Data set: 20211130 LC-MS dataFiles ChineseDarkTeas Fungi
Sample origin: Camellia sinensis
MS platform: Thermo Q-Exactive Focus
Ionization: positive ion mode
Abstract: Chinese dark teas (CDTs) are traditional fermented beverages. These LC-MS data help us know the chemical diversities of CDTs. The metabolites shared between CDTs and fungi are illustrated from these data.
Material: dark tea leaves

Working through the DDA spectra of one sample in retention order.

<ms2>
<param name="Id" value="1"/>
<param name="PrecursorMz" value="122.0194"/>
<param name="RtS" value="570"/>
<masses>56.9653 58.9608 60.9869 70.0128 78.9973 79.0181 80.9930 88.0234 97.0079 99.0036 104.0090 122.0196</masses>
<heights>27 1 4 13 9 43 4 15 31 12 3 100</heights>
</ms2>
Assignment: Not annotated.

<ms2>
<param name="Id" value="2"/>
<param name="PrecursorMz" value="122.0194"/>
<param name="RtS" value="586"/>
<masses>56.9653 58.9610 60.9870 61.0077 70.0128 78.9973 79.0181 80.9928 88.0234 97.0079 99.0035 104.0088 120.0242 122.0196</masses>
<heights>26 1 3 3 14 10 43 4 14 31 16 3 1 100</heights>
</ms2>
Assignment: Unassigned.

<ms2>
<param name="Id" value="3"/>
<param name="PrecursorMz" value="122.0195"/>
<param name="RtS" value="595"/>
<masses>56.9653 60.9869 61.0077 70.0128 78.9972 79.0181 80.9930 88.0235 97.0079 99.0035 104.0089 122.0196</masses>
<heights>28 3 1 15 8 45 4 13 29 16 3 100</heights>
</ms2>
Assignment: Not annotated.

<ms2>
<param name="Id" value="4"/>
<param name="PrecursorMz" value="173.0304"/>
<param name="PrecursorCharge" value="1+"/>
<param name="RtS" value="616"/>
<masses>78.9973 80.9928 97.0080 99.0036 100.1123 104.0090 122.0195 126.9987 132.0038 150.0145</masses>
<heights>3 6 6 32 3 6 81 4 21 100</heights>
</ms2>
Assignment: No confident match or formula.

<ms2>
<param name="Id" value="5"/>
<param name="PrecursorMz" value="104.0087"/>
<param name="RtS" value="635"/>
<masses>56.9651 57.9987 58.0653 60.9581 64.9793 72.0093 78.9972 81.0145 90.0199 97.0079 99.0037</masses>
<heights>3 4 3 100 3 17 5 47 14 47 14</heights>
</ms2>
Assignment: Unassigned.

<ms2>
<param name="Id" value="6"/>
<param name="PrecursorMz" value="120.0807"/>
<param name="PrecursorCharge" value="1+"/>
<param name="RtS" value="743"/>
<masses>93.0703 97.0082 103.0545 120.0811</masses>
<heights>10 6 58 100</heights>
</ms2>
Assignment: The ion is C8H10N+. Confidence 1.00.
Fragment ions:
- 120.0811 precursor
- 103.0545 C8H7+ (loss of NH3)
- 93.0703 C7H9+ (loss of HCN)

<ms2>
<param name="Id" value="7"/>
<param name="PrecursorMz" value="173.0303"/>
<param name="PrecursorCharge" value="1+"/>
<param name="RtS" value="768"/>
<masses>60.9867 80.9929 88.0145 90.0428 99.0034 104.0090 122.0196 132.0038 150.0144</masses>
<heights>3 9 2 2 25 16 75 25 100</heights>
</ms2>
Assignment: No annotation.

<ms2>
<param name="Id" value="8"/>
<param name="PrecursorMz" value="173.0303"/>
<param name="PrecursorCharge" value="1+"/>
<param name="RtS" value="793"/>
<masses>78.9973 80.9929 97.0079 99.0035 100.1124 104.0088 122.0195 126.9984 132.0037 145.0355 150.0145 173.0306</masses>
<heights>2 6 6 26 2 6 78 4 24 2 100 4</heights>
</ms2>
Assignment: Not annotated.

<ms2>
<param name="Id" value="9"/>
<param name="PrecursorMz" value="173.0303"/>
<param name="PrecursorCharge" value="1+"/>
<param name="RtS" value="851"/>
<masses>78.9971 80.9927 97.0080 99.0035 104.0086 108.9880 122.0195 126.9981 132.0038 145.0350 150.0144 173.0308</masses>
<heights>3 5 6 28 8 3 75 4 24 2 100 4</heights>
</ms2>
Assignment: No confident match or formula.

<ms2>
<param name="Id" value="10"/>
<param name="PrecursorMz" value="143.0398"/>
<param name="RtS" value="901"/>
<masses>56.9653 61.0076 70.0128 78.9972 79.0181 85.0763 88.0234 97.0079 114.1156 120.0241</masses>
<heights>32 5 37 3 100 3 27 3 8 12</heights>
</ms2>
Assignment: Unassigned.

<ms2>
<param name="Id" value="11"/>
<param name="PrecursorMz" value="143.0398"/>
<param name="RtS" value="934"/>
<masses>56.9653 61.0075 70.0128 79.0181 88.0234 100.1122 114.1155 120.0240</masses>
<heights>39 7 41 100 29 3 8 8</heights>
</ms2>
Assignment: No confident match or formula.

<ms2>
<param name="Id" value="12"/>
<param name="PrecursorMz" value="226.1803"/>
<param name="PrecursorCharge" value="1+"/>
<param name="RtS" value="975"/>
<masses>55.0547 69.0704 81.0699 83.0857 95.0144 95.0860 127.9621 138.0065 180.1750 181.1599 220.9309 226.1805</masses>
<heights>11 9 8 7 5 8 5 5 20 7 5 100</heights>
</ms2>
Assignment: The ion is C13H24NO2+. Confidence 0.99.
Fragment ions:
- 226.1805 precursor
- 181.1599 C12H21O+ (loss of CH3NO)
- 180.1750 C12H22N+ (loss of CH2O2)
- 95.0860 C7H11+ (loss of C6H13NO2)
- 83.0857 C6H11+ (loss of C7H13NO2)
- 81.0699 C6H9+ (loss of C7H15NO2)
- 69.0704 C5H9+ (loss of C8H15NO2)
- 55.0547 C4H7+ (loss of C9H17NO2)

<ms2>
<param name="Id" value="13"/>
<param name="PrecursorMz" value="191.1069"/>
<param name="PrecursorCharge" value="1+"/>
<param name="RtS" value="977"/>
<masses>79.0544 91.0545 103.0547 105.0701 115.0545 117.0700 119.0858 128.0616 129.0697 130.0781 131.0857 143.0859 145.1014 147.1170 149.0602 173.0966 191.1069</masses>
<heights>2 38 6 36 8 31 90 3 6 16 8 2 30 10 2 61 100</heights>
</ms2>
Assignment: Likely formula C12H14O2 ([M+H]+, ion C12H15O2+). Confidence 0.85.
Fragment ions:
- 191.1069 precursor
- 173.0966 C12H13O+ (loss of H2O)
- 147.1170 C11H15+ (loss of CO2)
- 145.1014 C11H13+ (loss of CH2O2)
- 131.0857 C10H11+ (loss of C2H4O2)
- 130.0781 C10H10+•
- 129.0697 C10H9+ (loss of C2H6O2)
- 119.0858 C9H11+ (loss of C3H4O2)
- 117.0700 C9H9+ (loss of C3H6O2)
- 115.0545 C9H7+ (loss of C3H8O2)
- 105.0701 C8H9+ (loss of C4H6O2)
- 103.0547 C8H7+ (loss of C4H8O2)
- 91.0545 C7H7+ (loss of C5H8O2)

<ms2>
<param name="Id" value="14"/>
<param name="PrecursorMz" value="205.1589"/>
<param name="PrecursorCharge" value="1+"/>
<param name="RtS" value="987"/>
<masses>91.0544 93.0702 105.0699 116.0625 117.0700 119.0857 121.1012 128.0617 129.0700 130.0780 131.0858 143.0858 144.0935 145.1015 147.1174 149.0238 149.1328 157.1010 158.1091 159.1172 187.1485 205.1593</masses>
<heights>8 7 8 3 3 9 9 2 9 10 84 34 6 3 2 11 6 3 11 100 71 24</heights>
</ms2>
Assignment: The ion is C14H21O+. Confidence 1.00.
Fragment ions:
- 205.1593 precursor
- 187.1485 C14H19+ (loss of H2O)
- 159.1172 C12H15+ (loss of C2H6O)
- 158.1091 C12H14+•
- 149.1328 C11H17+ (loss of C3H4O)
- 143.0858 C11H11+ (loss of C3H10O)
- 131.0858 C10H11+ (loss of C4H10O)
- 121.1012 C9H13+ (loss of C5H8O)
- 119.0857 C9H11+ (loss of C5H10O)
- 105.0699 C8H9+ (loss of C6H12O)
- 93.0702 C7H9+ (loss of C7H12O)
- 91.0544 C7H7+ (loss of C7H14O)

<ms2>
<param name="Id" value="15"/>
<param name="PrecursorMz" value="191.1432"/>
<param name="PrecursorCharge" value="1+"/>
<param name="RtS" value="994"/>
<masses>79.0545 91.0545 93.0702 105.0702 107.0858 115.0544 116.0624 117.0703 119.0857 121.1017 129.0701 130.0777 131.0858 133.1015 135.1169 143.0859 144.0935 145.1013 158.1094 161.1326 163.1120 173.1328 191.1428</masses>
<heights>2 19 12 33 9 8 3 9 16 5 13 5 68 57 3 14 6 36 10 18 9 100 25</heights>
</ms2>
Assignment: The ion is C13H19O+. Confidence 1.00.
Fragment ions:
- 191.1428 precursor
- 173.1328 C13H17+ (loss of H2O)
- 163.1120 C11H15O+ (loss of C2H4)
- 161.1326 C12H17+ (loss of CH2O)
- 145.1013 C11H13+ (loss of C2H6O)
- 143.0859 C11H11+ (loss of C2H8O)
- 133.1015 C10H13+ (loss of C3H6O)
- 131.0858 C10H11+ (loss of C3H8O)
- 129.0701 C10H9+ (loss of C3H10O)
- 121.1017 C9H13+ (loss of C4H6O)
- 119.0857 C9H11+ (loss of C4H8O)
- 117.0703 C9H9+ (loss of C4H10O)
- 107.0858 C8H11+ (loss of C5H8O)
- 105.0702 C8H9+ (loss of C5H10O)
- 93.0702 C7H9+ (loss of C6H10O)
- 91.0545 C7H7+ (loss of C6H12O)

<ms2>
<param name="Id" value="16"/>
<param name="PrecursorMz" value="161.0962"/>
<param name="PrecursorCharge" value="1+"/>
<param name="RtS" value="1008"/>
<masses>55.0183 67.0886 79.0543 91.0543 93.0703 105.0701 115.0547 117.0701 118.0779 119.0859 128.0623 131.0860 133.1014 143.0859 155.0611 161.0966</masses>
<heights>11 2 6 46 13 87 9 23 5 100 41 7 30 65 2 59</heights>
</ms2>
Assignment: The ion is C11H13O+. Confidence 1.00.
Fragment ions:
- 161.0966 precursor
- 143.0859 C11H11+ (loss of H2O)
- 133.1014 C10H13+ (loss of CO)
- 131.0860 C10H11+ (loss of CH2O)
- 128.0623 C10H8+•
- 119.0859 C9H11+ (loss of C2H2O)
- 117.0701 C9H9+ (loss of C2H4O)
- 115.0547 C9H7+ (loss of C2H6O)
- 105.0701 C8H9+ (loss of C3H4O)
- 93.0703 C7H9+ (loss of C4H4O)
- 91.0543 C7H7+ (loss of C4H6O)
- 79.0543 C6H7+ (loss of C5H6O)
- 55.0183 C3H3O+ (loss of C8H10)

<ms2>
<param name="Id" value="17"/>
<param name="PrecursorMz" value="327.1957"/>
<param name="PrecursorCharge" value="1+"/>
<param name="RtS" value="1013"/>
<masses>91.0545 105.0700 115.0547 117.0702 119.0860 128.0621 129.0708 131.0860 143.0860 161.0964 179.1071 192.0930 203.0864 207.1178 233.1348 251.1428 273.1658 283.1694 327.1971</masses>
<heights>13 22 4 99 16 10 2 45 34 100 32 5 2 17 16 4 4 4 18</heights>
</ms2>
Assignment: The ion is C21H27O3+. Class: Benzene and substituted derivatives. Confidence 1.00.
Fragment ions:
- 327.1971 precursor
- 207.1178 C16H15+ (loss of C5H12O3)
- 179.1071 C11H15O2+ (loss of C10H12O)
- 161.0964 C11H13O+ (loss of C10H14O2)
- 143.0860 C11H11+ (loss of C10H16O3)
- 131.0860 C10H11+ (loss of C11H16O3)
- 119.0860 C9H11+
- 117.0702 C9H9+
- 105.0700 C8H9+
- 91.0545 C7H7+

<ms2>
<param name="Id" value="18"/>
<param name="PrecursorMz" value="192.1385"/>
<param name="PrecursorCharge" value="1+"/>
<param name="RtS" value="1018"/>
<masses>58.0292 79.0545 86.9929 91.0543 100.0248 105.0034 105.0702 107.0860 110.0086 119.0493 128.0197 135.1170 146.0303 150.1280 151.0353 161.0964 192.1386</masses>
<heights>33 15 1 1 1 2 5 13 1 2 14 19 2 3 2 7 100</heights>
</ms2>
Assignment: Likely formula C12H17NO ([M+H]+, ion C12H18NO+). Class: Benzene and substituted derivatives. Confidence 0.97.
Possible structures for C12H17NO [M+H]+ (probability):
- 3,4-diethyl-N-methylbenzamide, CCc1ccc(C(=O)NC)cc1CC (0.08)
- 3,5-diethyl-N-methylbenzamide, CCc1cc(CC)cc(C(=O)NC)c1 (0.06)
- not listed (0.86)
Fragment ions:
- 192.1386 precursor
- 161.0964 C11H13O+ (loss of CH5N)
- 150.1280 C10H16N+ (loss of C2H2O)
- 135.1170 C10H15+ (loss of C2H3NO)
- 119.0493 C8H7O+ (loss of C4H11N)
- 107.0860 C8H11+ (loss of C4H7NO)
- 105.0702 C8H9+ (loss of C4H9NO)
- 79.0545 C6H7+ (loss of C6H11NO)
- 58.0292 C2H4NO+ (loss of C10H14)
